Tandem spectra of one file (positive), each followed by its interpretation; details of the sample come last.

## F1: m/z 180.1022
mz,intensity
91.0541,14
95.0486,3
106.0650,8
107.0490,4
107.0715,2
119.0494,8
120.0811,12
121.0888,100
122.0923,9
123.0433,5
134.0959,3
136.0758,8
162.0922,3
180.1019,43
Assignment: Likely formula C10H13NO2 ([M+H]+, ion C10H14NO2+). Likely class: Pyridines and derivatives. (p = 0.97). Retention time: 48 s.
Peaks: 91.0541 C7H7+ loss of C3H7NO2; 106.0650 C7H8N+ loss of C3H6O2; 119.0494 C8H7O+ loss of C2H7NO; 120.0811 C8H10N+ loss of C2H4O2; 121.0888 C8H11N+•; 123.0433 C7H7O2+ loss of C3H7N; 136.0758 C8H10NO+ loss of C2H4O; 180.1019 C10H14NO2+ (precursor)

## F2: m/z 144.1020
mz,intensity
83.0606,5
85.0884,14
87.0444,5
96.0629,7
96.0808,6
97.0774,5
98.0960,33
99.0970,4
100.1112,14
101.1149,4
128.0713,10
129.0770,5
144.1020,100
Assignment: The ion is C7H14NO2+. (p = 0.96). Retention time: 32 s.
Peaks: 87.0444 C4H7O2+ loss of C3H7N; 96.0808 C6H10N+ loss of CH4O2; 98.0960 C6H12N+ loss of CH2O2; 128.0713 C6H10NO2+ loss of CH4; 144.1020 C7H14NO2+ (precursor)

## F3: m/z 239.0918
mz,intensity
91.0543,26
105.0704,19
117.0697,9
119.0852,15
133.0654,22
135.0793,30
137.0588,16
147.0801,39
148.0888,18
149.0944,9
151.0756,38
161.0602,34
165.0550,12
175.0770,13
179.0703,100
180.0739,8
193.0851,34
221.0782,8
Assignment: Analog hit: 7,8-dihydroxy-3,5,7-trimethyl-8H-isochromen-6-one | CC1=CC2=C(C)C(=O)C(C)(O)C(O)C2=CO1 | [M+H]+ | delta +15.9949 | +O. That gives C12H14O5 ([M+H]+). The formula is firmer than the structure. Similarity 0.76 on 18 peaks. Retention time: 251 s.
Peaks: 91.0543 C7H7+ loss of C5H8O5; 105.0704 C8H9+ loss of C4H6O5; 117.0697 C9H9+ loss of C3H6O5; 119.0852 C9H11+ loss of C3H4O5; 133.0654 C9H9O+ loss of C3H6O4; 147.0801 C10H11O+ loss of C2H4O4; 148.0888 C10H12O+•; 151.0756 C9H11O2+ loss of C3H4O3; 161.0602 C10H9O2+ loss of C2H6O3; 179.0703 C10H11O3+ loss of C2H4O2

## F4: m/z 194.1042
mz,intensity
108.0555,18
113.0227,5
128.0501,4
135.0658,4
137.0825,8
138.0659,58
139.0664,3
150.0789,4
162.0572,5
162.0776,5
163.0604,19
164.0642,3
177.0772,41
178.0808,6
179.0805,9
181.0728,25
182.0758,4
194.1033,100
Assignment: Likely formula C8H11N5O ([M+H]+, ion C8H12N5O+). (p = 0.97). Retention time: 49 s.
Peaks: 108.0555 C5H6N3+ loss of C3H6N2O; 135.0658 C6H7N4+ loss of C2H5NO; 137.0825 C6H9N4+ loss of C2H3NO; 138.0659 C6H8N3O+ loss of C2H4N2; 162.0776 C7H8N5+ loss of CH4O; 177.0772 C8H9N4O+ loss of NH3; 194.1033 C8H12N5O+ (precursor)
Possible structures for C8H11N5O [M+H]+ (probability): 2-methylamino-3,7-dimethyl-6-oxo-3,6-dihydropurine, CNc1nc(=O)c2c(ncn2C)n1C: 14%; Cn1c(=O)c2c(ncn2C)n(C)c1=N: 13%; Cn1c(=O)c2ncn(C)c2n(C)c1=N (in silico): 3%; none of these: 70%

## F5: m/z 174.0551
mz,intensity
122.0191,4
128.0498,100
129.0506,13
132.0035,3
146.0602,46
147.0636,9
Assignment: The ion is C10H8NO2+. Likely class: Indoles and derivatives. (p = 1.00). Retention time: 185 s.
Peaks: 128.0498 C9H6N+ loss of CH2O2; 146.0602 C9H8NO+ loss of CO
Possible structures for C10H9NO3 [M+H-H2O]+ (probability): (2-oxo-2,3-dihydro-1H-indol-3-yl)acetic acid, O=C(O)CC1C(O)=Nc2ccccc21: 30%; none of these: 70%

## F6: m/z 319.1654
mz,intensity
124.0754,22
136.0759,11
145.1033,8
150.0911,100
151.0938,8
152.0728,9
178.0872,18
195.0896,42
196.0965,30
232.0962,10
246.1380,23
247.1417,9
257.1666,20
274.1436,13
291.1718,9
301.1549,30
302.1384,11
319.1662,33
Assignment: The ion is C17H23N2O4+. (p = 0.97). Retention time: 246 s.
Peaks: 124.0754 C7H10NO+ loss of C10H13NO3; 136.0759 C8H10NO+ loss of C9H13NO3; 150.0911 C9H12NO+ loss of C8H11NO3; 178.0872 C10H12NO2+ loss of C7H11NO2; 195.0896 C10H13NO3+•; 196.0965 C10H14NO3+ loss of C7H9NO; 232.0962 C13H14NO3+ loss of C4H9NO; 274.1436 C16H20NO3+ loss of CH3NO; 291.1718 C16H23N2O3+ loss of CO; 301.1549 C17H21N2O3+ loss of H2O; 302.1384 C17H20NO4+ loss of NH3; 319.1662 C17H23N2O4+ (precursor)

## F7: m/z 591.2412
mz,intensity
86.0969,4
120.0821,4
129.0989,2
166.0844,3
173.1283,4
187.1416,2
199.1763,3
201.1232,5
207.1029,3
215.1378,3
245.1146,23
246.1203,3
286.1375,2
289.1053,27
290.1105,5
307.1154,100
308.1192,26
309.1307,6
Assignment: The ion is C28H40NaO12+. (p = 0.98). Retention time: 240 s.
Peaks: 245.1146 C13H18NaO3+; 289.1053 C14H18NaO5+; 307.1154 C14H20NaO6+; 309.1307 C14H22NaO6+

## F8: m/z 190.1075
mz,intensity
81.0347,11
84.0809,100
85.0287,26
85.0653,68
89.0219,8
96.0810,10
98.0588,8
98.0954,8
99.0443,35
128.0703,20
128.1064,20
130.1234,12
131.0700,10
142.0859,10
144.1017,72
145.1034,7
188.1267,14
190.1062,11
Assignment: The ion is C8H16NO4+. (p = 0.99). Retention time: 32 s.
Peaks: 84.0809 C5H10N+ loss of C3H6O4; 85.0287 C4H5O2+ loss of C4H11NO2; 85.0653 C5H9O+ loss of C3H7NO3; 96.0810 C6H10N+ loss of C2H6O4; 99.0443 C5H7O2+ loss of C3H9NO2; 128.0703 C6H10NO2+ loss of C2H6O2; 128.1064 C7H14NO+ loss of CH2O3; 131.0700 C6H11O3+ loss of C2H5NO; 142.0859 C7H12NO2+ loss of CH4O2; 144.1017 C7H14NO2+ loss of CH2O2; 190.1062 C8H16NO4+ (precursor)

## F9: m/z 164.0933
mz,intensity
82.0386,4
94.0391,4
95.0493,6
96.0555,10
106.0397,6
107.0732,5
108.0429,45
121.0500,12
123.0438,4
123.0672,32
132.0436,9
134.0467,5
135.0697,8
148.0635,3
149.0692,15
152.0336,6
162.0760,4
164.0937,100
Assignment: The ion is C7H10N5+. Likely class: Imidazopyrimidines. (p = 1.00). Retention time: 44 s.
Peaks: 96.0555 C4H6N3+ loss of C3H4N2; 106.0397 C5H4N3+ loss of C2H6N2; 108.0429 C4H4N4+•; 123.0672 C5H7N4+ loss of C2H3N; 132.0436 C6H4N4+•; 134.0467 C5H4N5+ loss of C2H6; 149.0692 C6H7N5+•; 164.0937 C7H10N5+ (precursor)

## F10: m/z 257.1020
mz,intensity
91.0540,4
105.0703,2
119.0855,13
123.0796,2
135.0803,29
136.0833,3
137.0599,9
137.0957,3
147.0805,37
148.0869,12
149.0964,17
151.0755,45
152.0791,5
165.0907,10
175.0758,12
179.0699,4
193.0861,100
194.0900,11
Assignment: Likely formula C12H16O6 ([M+H]+, ion C12H17O6+). (p = 0.93). Retention time: 206 s.
Peaks: 91.0540 C7H7+ loss of C5H10O6; 119.0855 C9H11+ loss of C3H6O6; 135.0803 C9H11O+ loss of C3H6O5; 137.0599 C8H9O2+ loss of C4H8O4; 147.0805 C10H11O+ loss of C2H6O5; 149.0964 C10H13O+ loss of C2H4O5; 151.0755 C9H11O2+ loss of C3H6O4; 165.0907 C10H13O2+ loss of C2H4O4; 175.0758 C11H11O2+ loss of CH6O4; 179.0699 C10H11O3+ loss of C2H6O3; 193.0861 C11H13O3+ loss of CH2O2 + H2O
Possible structures for C12H16O6 [M+H]+ (probability): Paralactonic acid D, CC1C=C(CCC(=O)O)C(=O)OC1CCC(=O)O: 7%; CC1(C)CC(=O)C(C(CC(=O)O)C(=O)O)=C(O)C1: 4%; none of these: 89%

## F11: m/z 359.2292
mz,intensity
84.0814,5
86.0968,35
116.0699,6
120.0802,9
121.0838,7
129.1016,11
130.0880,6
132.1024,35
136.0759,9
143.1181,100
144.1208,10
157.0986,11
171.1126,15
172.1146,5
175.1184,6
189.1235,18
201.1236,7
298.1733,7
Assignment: Likely formula C16H30N4O5 ([M+H]+, ion C16H31N4O5+). Likely class: Polypeptides. (p = 0.95). Retention time: 211 s.
Peaks: 84.0814 C5H10N+; 86.0968 C5H12N+; 116.0699 C5H10NO2+; 120.0802 C8H10N+; 129.1016 C6H13N2O+; 132.1024 C6H14NO2+; 136.0759 C8H10NO+; 143.1181 C7H15N2O+; 171.1126 C8H15N2O2+ loss of C8H16N2O3; 175.1184 C6H15N4O2+ loss of C10H16O3; 189.1235 C8H17N2O3+ loss of C8H14N2O2; 201.1236 C9H17N2O3+ loss of C7H14N2O2

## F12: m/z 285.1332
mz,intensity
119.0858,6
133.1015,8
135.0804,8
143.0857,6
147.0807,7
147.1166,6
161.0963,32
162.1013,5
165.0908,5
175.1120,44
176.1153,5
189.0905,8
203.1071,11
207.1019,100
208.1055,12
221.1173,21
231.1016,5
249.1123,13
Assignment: Likely formula C14H20O6 ([M+H]+, ion C14H21O6+). (p = 0.96). Retention time: 239 s.
Peaks: 119.0858 C9H11+ loss of C5H10O6; 133.1015 C10H13+ loss of C4H8O6; 135.0804 C9H11O+ loss of C5H10O5; 143.0857 C11H11+ loss of C3H10O6; 147.0807 C10H11O+ loss of C4H10O5; 147.1166 C11H15+ loss of C3H6O6; 161.0963 C11H13O+ loss of C3H8O5; 165.0908 C10H13O2+ loss of C4H8O4; 175.1120 C12H15O+ loss of C2H6O5; 189.0905 C12H13O2+ loss of C2H8O4; 203.1071 C13H15O2+ loss of CH6O4; 207.1019 C12H15O3+ loss of C2H6O3; 221.1173 C13H17O3+ loss of CH2O2 + H2O; 231.1016 C14H15O3+ loss of 3 H2O; 249.1123 C14H17O4+ loss of 2 H2O

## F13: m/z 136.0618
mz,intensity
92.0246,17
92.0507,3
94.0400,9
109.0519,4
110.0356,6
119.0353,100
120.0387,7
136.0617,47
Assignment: Level 2: Adenine | C5H5N5 | [M+H]+ | Nc1ncnc2[nH]cnc12 No standard was run, so an isomer is possible. Compound class: Organoheterocyclic compounds / Imidazopyrimidines. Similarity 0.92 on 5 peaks. Retention time: 43 s.
Peaks: 92.0246 C4H2N3+ loss of CH4N2; 94.0400 C4H4N3+ loss of CH2N2; 109.0519 C4H5N4+ loss of HCN; 119.0353 C5H3N4+ loss of NH3; 136.0617 C5H6N5+ (precursor)

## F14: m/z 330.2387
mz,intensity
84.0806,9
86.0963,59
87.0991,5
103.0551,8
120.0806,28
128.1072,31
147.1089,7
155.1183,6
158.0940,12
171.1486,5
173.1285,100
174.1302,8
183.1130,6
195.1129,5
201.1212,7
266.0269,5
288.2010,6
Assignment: Likely formula C16H31N3O4 ([M+H]+, ion C16H32N3O4+). (p = 0.95). Retention time: 220 s.
Peaks: 84.0806 C5H10N+; 86.0963 C5H12N+; 103.0551 C8H7+; 120.0806 C8H10N+; 128.1072 C7H14NO+; 155.1183 C8H15N2O+ loss of C8H17NO3; 171.1486 C9H19N2O+ loss of C7H13NO3; 173.1285 C8H17N2O2+ loss of C8H15NO2; 183.1130 C9H15N2O2+ loss of C7H17NO2

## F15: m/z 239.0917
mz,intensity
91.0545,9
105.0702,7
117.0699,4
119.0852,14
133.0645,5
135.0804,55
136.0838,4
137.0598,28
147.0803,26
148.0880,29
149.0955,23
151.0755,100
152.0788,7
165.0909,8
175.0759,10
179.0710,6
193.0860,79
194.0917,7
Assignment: Likely formula C12H14O5 ([M+H]+, ion C12H15O5+). (p = 0.76). Retention time: 206 s.
Peaks: 91.0545 C7H7+ loss of C5H8O5; 105.0702 C8H9+ loss of C4H6O5; 119.0852 C9H11+ loss of C3H4O5; 133.0645 C9H9O+ loss of C3H6O4; 135.0804 C9H11O+ loss of C3H4O4; 137.0598 C8H9O2+ loss of C4H6O3; 147.0803 C10H11O+ loss of C2H4O4; 148.0880 C10H12O+•; 149.0955 C10H13O+ loss of C2H2O4; 151.0755 C9H11O2+ loss of C3H4O3; 165.0909 C10H13O2+ loss of C2H2O3; 175.0759 C11H11O2+ loss of CH2O2 + H2O; 179.0710 C10H11O3+ loss of C2H4O2; 193.0860 C11H13O3+ loss of CH2O2

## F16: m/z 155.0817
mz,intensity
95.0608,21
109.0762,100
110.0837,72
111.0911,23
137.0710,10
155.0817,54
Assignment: The ion is C7H11N2O2+. (p = 1.00). Retention time: 32 s.
Peaks: 95.0608 C5H7N2+ loss of C2H4O2; 109.0762 C6H9N2+ loss of CH2O2; 111.0911 C6H11N2+ loss of CO2; 137.0710 C7H9N2O+ loss of H2O; 155.0817 C7H11N2O2+ (precursor)
Possible structures for C7H10N2O2 [M+H]+ (probability): 2-(3,5-dimethylimidazol-4-yl)acetic acid, Cc1ncn(C)c1CC(=O)O: 9%; 2-(2,3-dimethylimidazol-4-yl)acetic acid, Cc1ncc(CC(=O)O)n1C: 3%; none of these: 88%

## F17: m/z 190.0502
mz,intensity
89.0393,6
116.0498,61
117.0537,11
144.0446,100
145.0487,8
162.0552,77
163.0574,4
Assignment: Level 2: Kynurenic acid | C10H7NO3 | [M+H]+ | O=C(O)c1cc(=O)c2ccccc2[nH]1. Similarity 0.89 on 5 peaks. Retention time: 259 s.
Peaks: 89.0393 C7H5+ loss of C3H3NO3; 116.0498 C8H6N+ loss of C2H2O3; 144.0446 C9H6NO+ loss of CH2O2; 162.0552 C9H8NO2+ loss of CO

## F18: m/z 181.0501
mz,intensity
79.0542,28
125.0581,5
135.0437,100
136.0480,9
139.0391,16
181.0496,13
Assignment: The ion is C9H9O4+. (p = 1.00). Retention time: 233 s.
Peaks: 79.0542 C6H7+ loss of C3H2O4; 135.0437 C8H7O2+ loss of CH2O2; 139.0391 C7H7O3+ loss of C2H2O; 181.0496 C9H9O4+ (precursor)

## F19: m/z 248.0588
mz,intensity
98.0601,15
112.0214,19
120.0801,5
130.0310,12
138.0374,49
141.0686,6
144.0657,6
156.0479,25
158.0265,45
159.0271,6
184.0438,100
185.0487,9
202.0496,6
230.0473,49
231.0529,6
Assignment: Best ion formula, uncertain: C9H14NO5S+. Likely class: Carboxylic acids and derivatives. (p = 0.67). Retention time: 190 s.
Peaks: 98.0601 C5H8NO+ loss of C4H6O4S; 112.0214 C5H6NS+ loss of C4H8O5; 120.0801 C8H10N+ loss of CH4O5S; 138.0374 C7H8NS+ loss of C2H6O5; 144.0657 C6H10NO3+ loss of C3H4O2S; 156.0479 C7H10NOS+ loss of C2H4O4; 158.0265 C6H8NO2S+ loss of C3H6O3; 184.0438 C8H10NO2S+ loss of CH2O2 + H2O; 230.0473 C9H12NO4S+ loss of H2O

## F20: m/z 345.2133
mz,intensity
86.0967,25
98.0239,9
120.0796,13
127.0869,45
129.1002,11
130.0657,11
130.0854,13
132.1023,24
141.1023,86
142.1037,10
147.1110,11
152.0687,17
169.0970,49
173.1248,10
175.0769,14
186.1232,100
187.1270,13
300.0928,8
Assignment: Likely formula C15H28N4O5 ([M+H]+, ion C15H29N4O5+). (p = 0.94). Retention time: 198 s.
Peaks: 86.0967 C5H12N+; 98.0239 C4H4NO2+; 127.0869 C6H11N2O+; 130.0657 C9H8N+; 132.1023 C6H14NO2+; 141.1023 C7H13N2O+; 169.0970 C8H13N2O2+ loss of C7H16N2O3; 186.1232 C8H16N3O2+ loss of C7H13NO3
Possible structures for C15H28N4O5 [M+H]+ (probability): Asn-Val-Leu, CC(C)CC(NC(=O)C(NC(=O)C(N)CC(N)=O)C(C)C)C(=O)O: 19%; Asn-Val-Ile, CCC(C)C(NC(=O)C(NC(=O)C(N)CC(N)=O)C(C)C)C(=O)O: 5%; none of these: 76%

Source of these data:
Species: Kyphosus
MS platform: maXis
Gut section: hindgut 1
Material: gut digesta
Extract: 50% MeOH/H2O
Method: polar C18, ESI positive, DDA, maXis HD
Title: Fishgut Samples from Kona June 2019
Tags: fish, gut, GI tract, pyloric caecum, stomach
Repository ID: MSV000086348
